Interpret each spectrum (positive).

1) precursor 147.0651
very strong [over 50%]: 69.0338 [C4H5O+ (C2H6O3 lost)], 147.0651 [precursor]. strong [20 to 50%]: 85.0285 [C4H5O2+ (C2H6O2 lost)], 103.0389 [C4H7O3+ (C2H4O lost)], 83.0492 [C5H7O+ (CH2O2 + H2O lost)], 124.0149, 111.0440 [C6H7O2+ (2 H2O lost)], 71.0494 [C4H7O+ (C2H4O3 lost)]. medium [5 to 20%]: 123.9645, 87.0442 [C4H7O2+ (C2H4O2 lost)], 61.0288 [C2H5O2+ (C4H6O2 lost)], 81.0335 [C5H5O+ (CH6O3 lost)], 57.0339 [C3H5O+ (C3H6O3 lost)], 55.0547 [C4H7+ (C2H4O4 lost)], 99.0440 [C5H7O2+ (CH4O2 lost)], 129.0550 [C6H9O3+ (H2O lost)], 88.9524, 84.9597.
Assignment: The ion is C6H11O4+. (p = 1.00). Eluted at 0.1 min.

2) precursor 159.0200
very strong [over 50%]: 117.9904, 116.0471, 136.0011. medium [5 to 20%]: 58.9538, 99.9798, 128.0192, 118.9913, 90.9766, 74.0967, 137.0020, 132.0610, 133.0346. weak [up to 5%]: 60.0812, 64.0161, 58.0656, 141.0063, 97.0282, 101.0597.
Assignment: Unassigned. Eluted at 0.3 min.

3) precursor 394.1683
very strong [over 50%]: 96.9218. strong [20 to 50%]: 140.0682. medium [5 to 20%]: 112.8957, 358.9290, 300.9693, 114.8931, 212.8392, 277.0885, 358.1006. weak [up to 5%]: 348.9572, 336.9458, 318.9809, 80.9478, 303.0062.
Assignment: No confident match or formula. Eluted at 0.3 min.

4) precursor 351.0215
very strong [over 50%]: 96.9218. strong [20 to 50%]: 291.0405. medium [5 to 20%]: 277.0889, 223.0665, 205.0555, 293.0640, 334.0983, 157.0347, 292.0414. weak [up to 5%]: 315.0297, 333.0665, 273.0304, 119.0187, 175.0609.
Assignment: No annotation. Eluted at 0.3 min.

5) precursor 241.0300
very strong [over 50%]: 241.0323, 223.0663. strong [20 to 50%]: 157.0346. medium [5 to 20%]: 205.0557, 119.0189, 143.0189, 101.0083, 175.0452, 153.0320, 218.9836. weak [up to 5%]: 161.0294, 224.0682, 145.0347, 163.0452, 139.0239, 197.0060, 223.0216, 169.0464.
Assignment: No annotation. Eluted at 0.3 min.

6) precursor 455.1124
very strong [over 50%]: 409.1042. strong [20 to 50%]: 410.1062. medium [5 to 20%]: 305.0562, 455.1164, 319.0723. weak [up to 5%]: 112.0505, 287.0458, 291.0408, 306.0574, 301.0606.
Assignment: Unassigned. Eluted at 0.3 min.

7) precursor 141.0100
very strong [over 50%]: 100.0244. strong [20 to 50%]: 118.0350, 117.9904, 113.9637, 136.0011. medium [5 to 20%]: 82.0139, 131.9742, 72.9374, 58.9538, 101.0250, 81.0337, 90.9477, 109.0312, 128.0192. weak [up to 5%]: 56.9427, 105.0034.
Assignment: Unknown. Eluted at 0.4 min.

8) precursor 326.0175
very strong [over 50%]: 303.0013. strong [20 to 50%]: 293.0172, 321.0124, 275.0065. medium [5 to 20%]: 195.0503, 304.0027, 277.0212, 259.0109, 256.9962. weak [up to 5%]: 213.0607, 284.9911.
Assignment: Unknown. Eluted at 0.5 min.

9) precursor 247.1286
very strong [over 50%]: 86.0965 [C5H12N+], 132.1019 [C6H14NO2+], 201.1234 [C9H17N2O3+ (CH2O2 lost)], 88.0393 [C3H6NO2+]. strong [20 to 50%]: 141.1023 [C7H13N2O+], 166.0863 [C9H12NO2+ (CH7NO3 lost)], 212.0918 [C10H14NO4+ (H2O + NH3 lost)], 187.1078 [C8H15N2O3+ (C2H4O2 lost)]. medium [5 to 20%]: 247.1289 [precursor], 183.1127 [C9H15N2O2+ (CH2O2 + H2O lost)], 69.0701 [C5H9+], 110.0235 [C5H4NO2+], 156.1021 [C8H14NO2+ (C2H5NO3 lost)], 229.1183 [C10H17N2O4+ (H2O lost)], 184.0969 [C9H14NO3+ (CH5NO2 lost)], 98.0238 [C4H4NO2+]. weak [up to 5%]: 113.1077 [C6H13N2+], 124.0393 [C6H6NO2+].
Assignment: Level 2: aspartylleucine | C10H18N2O5 | [M+H]+ | CC(C)CC(NC(=O)C(N)CC(=O)O)C(=O)O A positional isomer or stereoisomer could give the same spectrum. Compound class: Organic acids and derivatives / Carboxylic acids and derivatives. Eluted at 0.6 min.

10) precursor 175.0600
very strong [over 50%]: 99.0441 [C5H7O2+ (C2H4O3 lost)]. medium [5 to 20%]: 69.0338 [C4H5O+], 151.9376, 83.0492 [C5H7O+ (C2H4O4 lost)], 87.0442 [C4H7O2+ (C3H4O3 lost)], 85.0285 [C4H5O2+ (C3H6O3 lost)], 147.0652 [C6H11O4+ (CO lost)], 71.0495 [C4H7O+], 111.0441 [C6H7O2+ (CH2O2 + H2O lost)], 129.0545 [C6H9O3+ (CH2O2 lost)], 92.9001, 133.9263. weak [up to 5%]: 103.0388 [C4H7O3+ (C3H4O2 lost)], 140.0228, 70.0654, 55.0548, 114.0549, 57.0340.
Assignment: The ion is C7H11O5+. (p = 1.00). Eluted at 0.6 min.

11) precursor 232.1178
very strong [over 50%]: 85.0285 [C4H5O2+]. medium [5 to 20%]: 173.0810 [C8H13O4+ (C2H5NO lost)], 86.0965 [C5H12N+], 60.0812 [C3H10N+], 127.0391 [C6H7O3+], 187.0603 [C8H11O5+ (C2H7N lost)], 74.0603 [C3H8NO+], 169.0498 [C8H9O4+ (C2H9NO lost)].
Assignment: C10H18NO5+; most likely C10H17NO5 as [M+H]+. No structure assigned. (p = 0.72). Eluted at 0.6 min.

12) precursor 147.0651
very strong [over 50%]: 69.0338 [C4H5O+ (C2H6O3 lost)], 147.0652 [precursor]. strong [20 to 50%]: 85.0285 [C4H5O2+ (C2H6O2 lost)], 103.0390 [C4H7O3+ (C2H4O lost)], 84.0445, 124.0150, 83.0493 [C5H7O+ (CH2O2 + H2O lost)], 128.0193. medium [5 to 20%]: 71.0494 [C4H7O+ (C2H4O3 lost)], 111.0440 [C6H7O2+ (2 H2O lost)], 102.0549, 87.0442 [C4H7O2+ (C2H4O2 lost)], 130.0500, 100.0243, 57.0340 [C3H5O+ (C3H6O3 lost)], 129.0206, 88.9530, 55.0547 [C4H7+ (C2H4O4 lost)].
Assignment: The ion is C6H11O4+. (p = 1.00). Eluted at 0.6 min.

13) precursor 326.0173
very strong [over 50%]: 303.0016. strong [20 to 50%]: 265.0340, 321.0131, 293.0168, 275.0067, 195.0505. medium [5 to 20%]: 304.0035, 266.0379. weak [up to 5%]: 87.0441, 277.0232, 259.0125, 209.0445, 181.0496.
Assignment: No annotation. Eluted at 0.7 min.

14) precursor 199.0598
very strong [over 50%]: 139.0389 [C7H7O3+ (C2H4O2 lost)]. strong [20 to 50%]: 167.0338 [C8H7O4+ (CH4O lost)], 95.0492 [C6H7O+], 128.9507. medium [5 to 20%]: 146.9615, 74.0967, 109.0282 [C6H5O2+ (C3H6O3 lost)], 135.9453, 158.9615, 157.0497 [C7H9O4+ (C2H2O lost)], 153.9560. weak [up to 5%]: 199.0586 [precursor], 100.0755, 55.9349, 111.0441 [C6H7O2+ (C3H4O3 lost)].
Assignment: C9H11O5+; most likely C9H10O5 as [M+H]+. No structure assigned. (p = 0.90). Eluted at 0.7 min.

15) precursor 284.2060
very strong [over 50%]: 89.0598 [C4H9O2+], 133.0859 [C6H13O3+], 239.1485 [C10H23O6+ (C2H7N lost)]. strong [20 to 50%]: 205.0469. medium [5 to 20%]: 73.0287 [C3H5O2+], 90.0632. weak [up to 5%]: 72.0812, 163.1546, 84.9073, 177.1122.
Assignment: C12H30NO6+; most likely C12H26O6 as [M+NH4]+. No structure assigned. Likely class: Organooxygen compounds. (p = 0.91). Eluted at 0.7 min.
Possible structures for C12H26O6 [M+NH4]+ (probability): 3,6,9,12,15-Pentaoxaheptadecan-1-ol, CCOCCOCCOCCOCCOCCO: 54% | none of these: 46%

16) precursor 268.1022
very strong [over 50%]: 113.0234 [C5H5O3+], 201.0394 [C8H9O6+ (CH9NO2 lost)], 187.0239 [C7H7O6+ (C2H11NO2 lost)], 173.0446 [C7H9O5+ (C2H9NO3 lost)]. strong [20 to 50%]: 127.0026 [C5H3O4+], 159.0290 [C6H7O5+], 99.0077 [C4H3O3+], 75.0443 [C3H7O2+], 157.0497 [C7H9O4+], 141.0181 [C6H5O4+], 103.0390 [C4H7O3+], 125.0234 [C6H5O3+], 85.0285 [C4H5O2+]. medium [5 to 20%]: 131.0339 [C5H7O4+], 142.0260 [C6H6O4+•], 219.0498 [C8H11O7+ (CH7NO lost)], 169.0130 [C7H5O5+ (C2H13NO3 lost)], 173.0088 [C6H5O6+ (C3H13NO2 lost)].
Assignment: C9H18NO8+; most likely C9H14O8 as [M+NH4]+. No structure assigned. (p = 0.98). Eluted at 0.7 min.

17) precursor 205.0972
very strong [over 50%]: 188.0707 [C11H10NO2+ (NH3 lost)], 146.0601 [C9H8NO+ (C2H5NO lost)]. medium [5 to 20%]: 144.0809 [C10H10N+ (CH3NO2 lost)], 159.0918 [C10H11N2+ (CH2O2 lost)], 118.0651 [C8H8N+ (C3H5NO2 lost)], 189.0740. weak [up to 5%]: 132.0808 [C9H10N+ (C2H3NO2 lost)], 147.0636, 170.0602 [C11H8NO+ (H2O + NH3 lost)].
Assignment: Level 2: Tryptophan | C11H12N2O2 | [M+H]+ | NC(Cc1c[nH]c2ccccc12)C(=O)O The isomer O=C(O)CNCc1c[nH]c2ccccc12 fits about as well. Belongs to Indoles and derivatives. Eluted at 0.7 min.

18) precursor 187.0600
very strong [over 50%]: 127.0390 [C6H7O3+ (C2H4O2 lost)]. strong [20 to 50%]: 169.0495 [C8H9O4+ (H2O lost)]. medium [5 to 20%]: 67.0182 [C4H3O+], 146.0600. weak [up to 5%]: 141.0546 [C7H9O3+ (CH2O2 lost)], 128.0424.
Assignment: The ion is C8H11O5+. (p = 1.00). Eluted at 0.8 min.

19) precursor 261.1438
very strong [over 50%]: 86.0965 [C5H12N+], 132.1020 [C6H14NO2+]. strong [20 to 50%]: 84.0445 [C4H6NO+]. medium [5 to 20%]: 130.0500 [C5H8NO3+], 198.1125 [C10H16NO3+ (CH5NO2 lost)], 84.9597, 244.1177 [C11H18NO5+ (NH3 lost)], 243.1340 [C11H19N2O4+ (H2O lost)], 197.1288, 237.9088, 261.1448 [precursor], 170.1178 [C9H16NO2+ (C2H5NO3 lost)].
Assignment: gamma-Glutamylleucine, C11H20N2O5, [M+H]+, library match (level 2). SMILES O=C(O)C(CC(C)C)NC(=O)CCC(N)C(=O)O Stereochemistry is not determined. Compound class: Organic acids and derivatives > Carboxylic acids and derivatives. Eluted at 0.8 min.

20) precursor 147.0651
very strong [over 50%]: 69.0338 [C4H5O+ (C2H6O3 lost)], 147.0652 [precursor]. strong [20 to 50%]: 85.0285 [C4H5O2+ (C2H6O2 lost)], 83.0493 [C5H7O+ (CH2O2 + H2O lost)], 103.0390 [C4H7O3+ (C2H4O lost)], 124.0151, 84.0445, 71.0494 [C4H7O+ (C2H4O3 lost)], 88.9526. medium [5 to 20%]: 111.0442 [C6H7O2+ (2 H2O lost)], 87.0441 [C4H7O2+ (C2H4O2 lost)], 61.0288 [C2H5O2+ (C4H6O2 lost)], 86.0966, 57.0340 [C3H5O+ (C3H6O3 lost)], 81.0336 [C5H5O+ (CH6O3 lost)], 55.0547 [C4H7+ (C2H4O4 lost)], 129.0545 [C6H9O3+ (H2O lost)], 123.9649.
Assignment: The ion is best explained as C6H11O4+. Eluted at 0.8 min.

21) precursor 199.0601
very strong [over 50%]: 139.0390 [C7H7O3+ (C2H4O2 lost)]. strong [20 to 50%]: 128.9508, 74.0967, 167.0341 [C8H7O4+ (CH4O lost)], 146.9615, 95.0492 [C6H7O+]. medium [5 to 20%]: 135.9450, 158.9613, 109.0284 [C6H5O2+ (C3H6O3 lost)], 55.9350, 100.0758, 111.0443 [C6H7O2+ (C3H4O3 lost)], 153.9564, 125.9610, 176.9823. weak [up to 5%]: 88.9684.
Assignment: C9H11O5+; most likely C9H10O5 as [M+H]+. No structure assigned. (p = 0.90). Eluted at 0.8 min.

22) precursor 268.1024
very strong [over 50%]: 173.0444 [C7H9O5+ (C2H9NO3 lost)], 113.0232 [C5H5O3+], 201.0393 [C8H9O6+ (CH9NO2 lost)], 187.0236 [C7H7O6+ (C2H11NO2 lost)]. strong [20 to 50%]: 75.0443 [C3H7O2+], 103.0391 [C4H7O3+], 127.0025 [C5H3O4+], 125.0233 [C6H5O3+], 159.0295 [C6H7O5+]. medium [5 to 20%]: 99.0076 [C4H3O3+], 85.0284 [C4H5O2+], 145.0495 [C6H9O4+], 205.0706 [C8H13O6+ (CH5NO2 lost)], 186.0400 [C7H8NO5+ (C2H10O3 lost)], 141.0182 [C6H5O4+], 73.0287 [C3H5O2+], 89.0597 [C4H9O2+], 218.0663 [C8H12NO6+ (CH6O2 lost)].
Assignment: C9H18NO8+; most likely C9H14O8 as [M+NH4]+. No structure assigned. (p = 0.98). Eluted at 0.9 min.

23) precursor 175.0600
very strong [over 50%]: 99.0440 [C5H7O2+ (C2H4O3 lost)], 151.9374, 69.0338 [C4H5O+]. strong [20 to 50%]: 83.0492 [C5H7O+ (C2H4O4 lost)], 87.0441 [C4H7O2+ (C3H4O3 lost)], 147.0651 [C6H11O4+ (CO lost)], 133.9268, 85.0285 [C4H5O2+ (C3H6O3 lost)], 111.0442 [C6H7O2+ (CH2O2 + H2O lost)]. medium [5 to 20%]: 92.8999, 146.0603, 129.0544 [C6H9O3+ (CH2O2 lost)], 57.0340 [C3H5O+], 103.0390 [C4H7O3+ (C3H4O2 lost)], 55.0547 [C4H7+], 81.0337 [C5H5O+ (C2H6O4 lost)], 61.0288 [C2H5O2+], 71.0495 [C4H7O+].
Assignment: The ion is C7H11O5+. (p = 1.00). Eluted at 1.0 min.

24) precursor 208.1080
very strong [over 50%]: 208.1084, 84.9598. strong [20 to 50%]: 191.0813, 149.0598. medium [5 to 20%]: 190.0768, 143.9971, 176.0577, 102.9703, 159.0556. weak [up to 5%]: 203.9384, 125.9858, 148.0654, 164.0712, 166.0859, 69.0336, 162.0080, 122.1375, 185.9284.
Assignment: Not annotated. Eluted at 1.0 min.

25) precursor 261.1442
very strong [over 50%]: 86.0965 [C5H12N+], 132.1020 [C6H14NO2+]. strong [20 to 50%]: 84.0446 [C4H6NO+]. medium [5 to 20%]: 198.1126 [C10H16NO3+ (CH5NO2 lost)], 244.1178 [C11H18NO5+ (NH3 lost)], 130.0500 [C5H8NO3+], 261.1464 [precursor]. weak [up to 5%]: 84.9598, 142.0498 [C6H8NO3+], 87.1001, 184.0601.
Assignment: Level 2: gamma-Glutamylleucine | C11H20N2O5 | [M+H]+ | CC(C)CC(NC(=O)CCC(N)C(=O)O)C(=O)O Stereochemistry is not determined. Belongs to Organic acids and derivatives > Carboxylic acids and derivatives. Eluted at 1.1 min.

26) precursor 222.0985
very strong [over 50%]: 165.0646 [C6H7N5O+•]. strong [20 to 50%]: 222.0967 [precursor]. medium [5 to 20%]: 166.0722 [C6H8N5O+ (C3H4O lost)], 195.0653, 153.0549, 58.0656 [C3H8N+], 84.9599, 163.0394, 73.0288 [C3H5O2+]. weak [up to 5%]: 137.0460 [C5H5N4O+ (C4H7NO lost)], 125.0598, 89.0599, 119.0491, 113.0234, 135.0440, 199.9962.
Assignment: The ion is C9H12N5O2+. Likely class: Pteridines and derivatives. (p = 1.00). Eluted at 1.2 min.

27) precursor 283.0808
very strong [over 50%]: 223.0603 [C11H11O5+ (C2H4O2 lost)]. strong [20 to 50%]: 195.0652 [C10H11O4+ (C3H4O3 lost)], 89.0598 [C4H9O2+]. medium [5 to 20%]: 205.0499 [C11H9O4+ (C2H6O3 lost)], 133.0860, 153.0548 [C8H9O3+], 177.0550 [C10H9O3+], 241.0711 [C11H13O6+ (C2H2O lost)], 181.0500 [C9H9O4+], 283.0807 [precursor], 149.0598 [C9H9O2+], 224.0635, 125.0598 [C7H9O2+].
Assignment: The ion is C13H15O7+. (p = 1.00). Eluted at 1.2 min.

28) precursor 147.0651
very strong [over 50%]: 69.0338 [C4H5O+ (C2H6O3 lost)], 147.0651 [precursor]. strong [20 to 50%]: 124.0149, 85.0285 [C4H5O2+ (C2H6O2 lost)], 103.0390 [C4H7O3+ (C2H4O lost)], 83.0493 [C5H7O+ (CH2O2 + H2O lost)], 71.0495 [C4H7O+ (C2H4O3 lost)]. medium [5 to 20%]: 88.9526, 111.0441 [C6H7O2+ (2 H2O lost)], 84.0445, 87.0442 [C4H7O2+ (C2H4O2 lost)], 57.0339 [C3H5O+ (C3H6O3 lost)], 123.9645, 61.0289 [C2H5O2+ (C4H6O2 lost)], 129.0551 [C6H9O3+ (H2O lost)], 55.0547 [C4H7+ (C2H4O4 lost)], 73.0286 [C3H5O2+ (C3H6O2 lost)], 81.0336 [C5H5O+ (CH6O3 lost)].
Assignment: The ion is C6H11O4+. May be an in-source fragment. (p = 1.00). Eluted at 1.3 min.

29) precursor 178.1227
very strong [over 50%]: 178.1224 [precursor], 119.0492 [C8H7O+ (C3H9N lost)]. strong [20 to 50%]: 73.0286, 58.0657 [C3H8N+]. medium [5 to 20%]: 91.0542 [C7H7+ (C4H9NO lost)], 88.0216, 131.9746. weak [up to 5%]: 172.9528, 128.9511, 113.9637, 55.9349, 155.9749, 163.1814, 132.9688, 162.1129, 147.9641, 56.9653.
Assignment: The ion is C11H16NO+. (p = 1.00). Eluted at 1.4 min.
Possible structures for C11H16NO [M]+ (probability): trimethyl(phenacyl)azanium, C[N+](C)(C)CC(=O)c1ccccc1: 40% | (2-formylphenyl)methyl-trimethylazanium, C[N+](C)(C)Cc1ccccc1C=O: 14% | (3-formylphenyl)methyl-trimethylazanium, C[N+](C)(C)Cc1cccc(C=O)c1: 10% | (4-formylphenyl)methyl-trimethylazanium, C[N+](C)(C)Cc1ccc(C=O)cc1: 3% | none of these: 33%

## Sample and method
Source given for the study: environmental samples
Acquired on: Q Exactive
Study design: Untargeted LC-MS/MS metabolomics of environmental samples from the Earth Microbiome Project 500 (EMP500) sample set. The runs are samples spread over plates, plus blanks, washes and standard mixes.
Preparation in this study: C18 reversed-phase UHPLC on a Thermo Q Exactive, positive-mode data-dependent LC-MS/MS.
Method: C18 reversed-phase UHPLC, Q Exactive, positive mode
Data set: EMP 500 Metabolomics
